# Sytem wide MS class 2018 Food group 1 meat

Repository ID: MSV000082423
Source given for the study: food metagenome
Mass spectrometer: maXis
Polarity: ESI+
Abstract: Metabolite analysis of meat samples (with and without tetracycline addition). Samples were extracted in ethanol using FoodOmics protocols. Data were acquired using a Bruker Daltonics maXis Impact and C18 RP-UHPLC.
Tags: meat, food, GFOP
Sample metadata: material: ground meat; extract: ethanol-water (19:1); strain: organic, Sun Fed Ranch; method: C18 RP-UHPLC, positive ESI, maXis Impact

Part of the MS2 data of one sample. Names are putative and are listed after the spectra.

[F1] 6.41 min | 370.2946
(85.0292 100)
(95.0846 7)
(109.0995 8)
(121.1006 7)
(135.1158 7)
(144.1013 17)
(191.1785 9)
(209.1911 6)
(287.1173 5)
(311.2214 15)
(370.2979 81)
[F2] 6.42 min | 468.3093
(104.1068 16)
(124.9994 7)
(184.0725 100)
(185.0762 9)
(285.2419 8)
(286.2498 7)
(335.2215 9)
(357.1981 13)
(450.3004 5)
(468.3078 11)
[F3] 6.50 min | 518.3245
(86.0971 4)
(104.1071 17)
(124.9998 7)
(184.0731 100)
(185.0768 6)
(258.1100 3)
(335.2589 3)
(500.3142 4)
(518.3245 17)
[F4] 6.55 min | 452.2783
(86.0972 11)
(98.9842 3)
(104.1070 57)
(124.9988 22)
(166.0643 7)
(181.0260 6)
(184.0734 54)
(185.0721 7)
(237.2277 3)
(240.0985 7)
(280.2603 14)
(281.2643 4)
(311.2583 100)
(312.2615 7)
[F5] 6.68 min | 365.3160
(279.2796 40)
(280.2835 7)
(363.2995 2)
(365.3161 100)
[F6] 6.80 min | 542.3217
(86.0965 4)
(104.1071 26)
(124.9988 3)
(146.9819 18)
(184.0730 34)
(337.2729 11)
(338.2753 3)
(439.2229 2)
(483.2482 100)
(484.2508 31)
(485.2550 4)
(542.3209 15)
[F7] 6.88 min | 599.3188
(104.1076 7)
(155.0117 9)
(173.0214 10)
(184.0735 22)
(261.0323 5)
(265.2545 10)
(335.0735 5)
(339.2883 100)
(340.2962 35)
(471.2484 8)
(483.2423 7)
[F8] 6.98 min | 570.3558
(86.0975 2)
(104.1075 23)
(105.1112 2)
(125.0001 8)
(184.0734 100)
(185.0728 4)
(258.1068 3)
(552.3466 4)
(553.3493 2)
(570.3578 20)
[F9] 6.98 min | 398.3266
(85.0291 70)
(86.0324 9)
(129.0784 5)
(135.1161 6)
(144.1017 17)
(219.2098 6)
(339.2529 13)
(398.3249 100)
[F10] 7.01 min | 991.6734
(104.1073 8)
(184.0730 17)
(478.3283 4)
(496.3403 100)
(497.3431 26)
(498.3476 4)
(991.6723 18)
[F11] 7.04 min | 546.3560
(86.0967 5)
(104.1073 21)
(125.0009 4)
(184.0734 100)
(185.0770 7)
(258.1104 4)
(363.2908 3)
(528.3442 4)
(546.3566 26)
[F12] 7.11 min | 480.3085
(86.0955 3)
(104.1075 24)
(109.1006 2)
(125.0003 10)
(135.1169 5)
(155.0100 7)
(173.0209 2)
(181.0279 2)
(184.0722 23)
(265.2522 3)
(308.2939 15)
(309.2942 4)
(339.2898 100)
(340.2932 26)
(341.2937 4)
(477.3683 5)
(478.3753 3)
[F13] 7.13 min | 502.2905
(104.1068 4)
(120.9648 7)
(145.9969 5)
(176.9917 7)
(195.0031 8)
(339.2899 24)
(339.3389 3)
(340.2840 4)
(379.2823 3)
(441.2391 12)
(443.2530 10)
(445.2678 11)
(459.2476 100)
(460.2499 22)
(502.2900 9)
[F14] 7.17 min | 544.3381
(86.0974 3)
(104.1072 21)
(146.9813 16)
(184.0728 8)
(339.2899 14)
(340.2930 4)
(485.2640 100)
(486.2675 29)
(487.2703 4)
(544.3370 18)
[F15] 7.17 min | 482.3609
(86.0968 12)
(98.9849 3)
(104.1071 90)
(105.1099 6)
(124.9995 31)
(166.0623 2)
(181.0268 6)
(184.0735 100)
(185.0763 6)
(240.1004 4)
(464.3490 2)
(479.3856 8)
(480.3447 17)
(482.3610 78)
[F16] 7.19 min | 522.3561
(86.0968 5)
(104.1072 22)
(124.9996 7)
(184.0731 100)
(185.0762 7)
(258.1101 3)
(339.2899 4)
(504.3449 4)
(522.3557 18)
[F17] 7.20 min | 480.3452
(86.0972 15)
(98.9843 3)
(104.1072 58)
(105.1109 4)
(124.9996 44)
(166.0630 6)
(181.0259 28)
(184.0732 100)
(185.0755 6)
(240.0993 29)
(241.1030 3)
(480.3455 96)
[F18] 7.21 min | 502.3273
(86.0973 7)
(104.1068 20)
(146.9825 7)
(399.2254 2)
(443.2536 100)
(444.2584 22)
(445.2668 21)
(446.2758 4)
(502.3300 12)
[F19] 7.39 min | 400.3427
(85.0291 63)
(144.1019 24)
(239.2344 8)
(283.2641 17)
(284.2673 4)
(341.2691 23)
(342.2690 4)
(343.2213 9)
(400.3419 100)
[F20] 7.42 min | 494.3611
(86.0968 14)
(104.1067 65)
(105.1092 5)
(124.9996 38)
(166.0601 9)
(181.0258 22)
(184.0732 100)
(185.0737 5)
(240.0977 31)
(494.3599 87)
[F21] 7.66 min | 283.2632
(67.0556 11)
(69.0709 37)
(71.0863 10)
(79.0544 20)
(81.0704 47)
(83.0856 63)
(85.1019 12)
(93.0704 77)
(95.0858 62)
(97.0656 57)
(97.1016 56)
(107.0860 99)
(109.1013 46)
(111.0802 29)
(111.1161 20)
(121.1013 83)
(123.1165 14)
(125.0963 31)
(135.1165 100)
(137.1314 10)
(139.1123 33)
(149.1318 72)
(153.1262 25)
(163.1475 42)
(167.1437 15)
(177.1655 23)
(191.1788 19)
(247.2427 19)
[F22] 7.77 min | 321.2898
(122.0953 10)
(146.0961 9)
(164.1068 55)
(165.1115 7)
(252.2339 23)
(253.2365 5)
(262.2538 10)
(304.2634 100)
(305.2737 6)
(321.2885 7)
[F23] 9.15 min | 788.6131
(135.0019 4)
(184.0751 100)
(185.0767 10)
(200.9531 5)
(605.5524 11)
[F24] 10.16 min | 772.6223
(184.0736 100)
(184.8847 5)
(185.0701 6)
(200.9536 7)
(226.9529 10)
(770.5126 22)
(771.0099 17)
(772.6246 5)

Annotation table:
F1 (370.2946): Level 3: CAR 14:1 | C21H39NO4 | [M+H]+.
Assigned peaks: 85.0292 = C4H5O2+; 121.1006 = C9H13+; 144.1013 = C7H14NO2+; 191.1785 = C14H23+; 209.1911 = C14H25O+; 311.2214 = C18H31O4+ (loss of C3H9N); 370.2979 = precursor
F2 (468.3093): [M+H]+ of LPC 14:0, C22H46NO7P (rule-based lipid annotation). Branching and the place of the chain on the backbone are not determined.
Assigned peaks: 104.1068 = C5H14NO+; 124.9994 = C2H6O4P+; 184.0725 = C5H15NO4P+; 285.2419 = C17H33O3+; 335.2215 = C20H31O4+; 450.3004 = C22H45NO6P+ (loss of H2O); 468.3078 = precursor
F3 (518.3245): Lipid: LPC 18:3 (C26H48NO7P, [M+H]+). Double-bond position and branching are not determined.
Assigned peaks: 104.1071 = C5H14NO+; 124.9998 = C2H6O4P+; 184.0731 = C5H15NO4P+; 518.3245 = precursor
F4 (452.2783): Composition C21H43NO7P+; not identified further. Class: Glycerophospholipids.
Assigned peaks: 86.0972 = C5H12N+; 104.1070 = C5H14NO+; 166.0643 = C12H8N+; 181.0260 = C5H10O5P+; 184.0734 = C5H15NO4P+; 240.0985 = C8H19NO5P+; 311.2583 = C19H35O3+
F5 (365.3160): Composition C22H41N2O2+; not identified further.
Assigned peaks: 279.2796 = C18H35N2+ (loss of C4H6O2); 365.3161 = precursor
F6 (542.3217): Ion C26H50NNaO7P+, likely [M+Na]+ of C26H50NO7P; structure open. Class: Glycerophospholipids. Confidence 0.99.
Assigned peaks: 104.1071 = C5H14NO+; 146.9819 = C2H5NaO4P+; 483.2482 = C23H41NaO7P+ (loss of C3H9N); 542.3209 = precursor
F7 (599.3188): Ion C27H52O12P+, likely [M+H]+ of C27H51O12P; structure open. Class: Glycerophospholipids. Confidence 0.95.
Assigned peaks: 173.0214 = C3H10O6P+; 184.0735 = C9H12O4+•; 335.0735 = C9H20O11P+; 339.2883 = C21H39O3+; 471.2484 = C24H40O7P+
F8 (570.3558): [M+H]+ of LPC 22:5, C30H52NO7P (rule-based lipid annotation).
Assigned peaks: 104.1075 = C5H14NO+; 125.0001 = C2H6O4P+; 184.0734 = C5H15NO4P+; 552.3466 = C30H51NO6P+ (loss of H2O); 570.3578 = precursor
F9 (398.3266): Fragments are those of a acylcarnitine. Mass fits CAR 16:1, C23H43NO4, as [M+H]+.
Assigned peaks: 85.0291 = C4H5O2+; 135.1161 = C10H15+; 144.1017 = C7H14NO2+; 219.2098 = C16H27+; 339.2529 = C20H35O4+ (loss of C3H9N); 398.3249 = precursor
F10 (991.6734): Composition C48H101N2O14P2+; not identified further. Class: Glycerophospholipids. Confidence 0.98.
Assigned peaks: 104.1073 = C5H14NO+; 184.0730 = C5H15NO4P+; 478.3283 = C24H49NO6P+; 991.6723 = precursor
F11 (546.3560): [M+H]+ of LPC 20:3, C28H52NO7P (rule-based lipid annotation).
Assigned peaks: 86.0967 = C5H12N+; 104.1073 = C5H14NO+; 125.0009 = C2H6O4P+; 184.0734 = C5H15NO4P+; 528.3442 = C28H51NO6P+ (loss of H2O); 546.3566 = precursor
F12 (480.3085): Composition C23H47NO7P+; not identified further. Class: Glycerophospholipids. Confidence 1.00.
Assigned peaks: 104.1075 = C5H14NO+; 125.0003 = C2H6O4P+; 135.1169 = C10H15+; 155.0100 = C3H8O5P+; 184.0722 = C9H12O4+•; 308.2939 = C20H38NO+; 339.2898 = C21H39O3+
F13 (502.2905): C23H46NO7P, [M+Na]+: LPE 18:1 or an isomer (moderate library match).
Assigned peaks: 145.9969 = C2H6NNaO3P+; 176.9917 = C3H7NaO5P+; 195.0031 = C3H9NaO6P+; 339.2899 = C21H39O3+; 379.2823 = C21H40NaO4+; 441.2391 = C21H39NaO6P+ (loss of C2H7NO); 459.2476 = C21H41NaO7P+ (loss of C2H5N); 502.2900 = precursor
F14 (544.3381): Ion C26H52NNaO7P+, likely [M+Na]+ of C26H52NO7P; structure open.
Assigned peaks: 104.1072 = C5H14NO+; 146.9813 = C2H5NaO4P+; 339.2899 = C21H39O3+; 485.2640 = C23H43NaO7P+ (loss of C3H9N); 544.3370 = precursor
F15 (482.3609): C24H52NO6P, seen as [M+H]+: LPC O-16:0. The spectrum gives chain length, not branching or attachment site. Belongs to ether lysophosphatidylcholine.
Assigned peaks: 86.0968 = C5H12N+; 98.9849 = H4O4P+; 104.1071 = C5H14NO+; 124.9995 = C2H6O4P+; 166.0623 = C5H13NO3P+; 184.0735 = C5H15NO4P+; 482.3610 = precursor
F16 (522.3561): Level 3: LPC 18:1 | C26H52NO7P | [M+H]+.
Assigned peaks: 86.0968 = C5H12N+; 104.1072 = C5H14NO+; 124.9996 = C2H6O4P+; 184.0731 = C5H15NO4P+; 339.2899 = C21H39O3+; 504.3449 = C26H51NO6P+ (loss of H2O); 522.3557 = precursor
F17 (480.3452): Composition C24H51NO6P+; not identified further. Class: Glycerophospholipids.
Assigned peaks: 86.0972 = C5H12N+; 104.1072 = C5H14NO+; 124.9996 = C2H6O4P+; 166.0630 = C5H13NO3P+; 181.0259 = C5H10O5P+; 184.0732 = C5H15NO4P+; 240.0993 = C8H19NO5P+; 480.3455 = precursor
F18 (502.3273): C24H50NO6P, [M+Na]+: LPC O-16:1 or an isomer (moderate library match). Double-bond position and branching are not determined. Belongs to ether lysophosphatidylcholine.
Assigned peaks: 86.0973 = C5H12N+; 104.1068 = C5H14NO+; 146.9825 = C2H5NaO4P+; 399.2254 = C19H37NaO5P+; 443.2536 = C21H41NaO6P+ (loss of C3H9N); 445.2668 = C21H43NaO6P+ (loss of C3H7N); 502.3300 = precursor
F19 (400.3427): [M+H]+ of CAR 16:0, C23H45NO4 (rule-based lipid annotation). The spectrum gives chain length, not branching or attachment site.
Assigned peaks: 85.0291 = C4H5O2+; 144.1019 = C7H14NO2+; 283.2641 = C18H35O2+; 341.2691 = C20H37O4+ (loss of C3H9N); 400.3419 = precursor
F20 (494.3611): Ion C25H53NO6P+, likely [M+H]+ of C25H52NO6P; structure open. Class: Glycerophospholipids.
Assigned peaks: 86.0968 = C5H12N+; 104.1067 = C5H14NO+; 124.9996 = C2H6O4P+; 181.0258 = C5H10O5P+; 184.0732 = C5H15NO4P+; 494.3599 = precursor
F21 (283.2632): Composition C18H35O2+; not identified further. Class: Fatty Acyls.
Assigned peaks: 69.0709 = C5H9+; 71.0863 = C5H11+; 79.0544 = C6H7+; 81.0704 = C6H9+; 83.0856 = C6H11+; 85.1019 = C6H13+; 93.0704 = C7H9+; 95.0858 = C7H11+; 97.0656 = C6H9O+; 97.1016 = C7H13+; 107.0860 = C8H11+; 109.1013 = C8H13+; 111.0802 = C7H11O+; 111.1161 = C8H15+; 121.1013 = C9H13+; 123.1165 = C9H15+; 125.0963 = C8H13O+; 135.1165 = C10H15+; 139.1123 = C9H15O+; 149.1318 = C11H17+; 167.1437 = C11H19O+; 247.2427 = C18H31+ (loss of 2 H2O)
F22 (321.2898): Composition C20H37N2O+; not identified further.
Assigned peaks: 146.0961 = C10H12N+; 164.1068 = C10H14NO+; 252.2339 = C16H30NO+ (loss of C4H7N); 262.2538 = C18H32N+ (loss of C2H5NO); 304.2634 = C20H34NO+ (loss of NH3); 321.2885 = precursor
F23 (788.6131): PC 36:1, C44H86NO8P, [M+H]+; phosphatidylcholine by its class-specific fragments.
Assigned peaks: 184.0751 = C12H10NO+; 605.5524 = C39H73O4+
F24 (772.6223): [M+H]+ of PC O-36:2, C44H86NO7P (rule-based lipid annotation). Only the total of carbons and double bonds is known.
Assigned peaks: 184.0736 = C5H15NO4P+; 772.6246 = precursor
